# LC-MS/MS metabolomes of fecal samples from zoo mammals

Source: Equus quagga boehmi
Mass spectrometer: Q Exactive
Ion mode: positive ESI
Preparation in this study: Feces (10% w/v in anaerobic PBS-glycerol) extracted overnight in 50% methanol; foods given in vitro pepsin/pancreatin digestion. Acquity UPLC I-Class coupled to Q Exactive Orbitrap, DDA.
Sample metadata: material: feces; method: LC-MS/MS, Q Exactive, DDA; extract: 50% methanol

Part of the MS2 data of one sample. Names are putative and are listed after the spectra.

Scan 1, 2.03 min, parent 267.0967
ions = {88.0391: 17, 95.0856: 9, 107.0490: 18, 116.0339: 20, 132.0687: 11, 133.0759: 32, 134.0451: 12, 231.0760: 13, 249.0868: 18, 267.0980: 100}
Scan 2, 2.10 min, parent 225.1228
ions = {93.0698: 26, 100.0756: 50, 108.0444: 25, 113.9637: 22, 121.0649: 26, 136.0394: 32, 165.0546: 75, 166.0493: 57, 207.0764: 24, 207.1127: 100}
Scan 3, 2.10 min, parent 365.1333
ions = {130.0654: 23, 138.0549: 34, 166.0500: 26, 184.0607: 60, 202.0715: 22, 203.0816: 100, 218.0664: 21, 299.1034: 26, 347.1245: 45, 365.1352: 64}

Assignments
1 (267.0967): Likely formula C12H14N2O5 ([M+H]+, ion C12H15N2O5+).
2 (225.1228): Main product ions: 207.1127 C11H15N2O2+, 166.0493 C8H8NO3+, 165.0546 C9H9O3+, 136.0394 C7H6NO2+, 100.0756 C5H10NO+, 93.0698 C7H9+. Likely formula C11H16N2O3 ([M+H]+, ion C11H17N2O3+).
3 (365.1333): Best ion formula, uncertain: C17H21N2O7+.
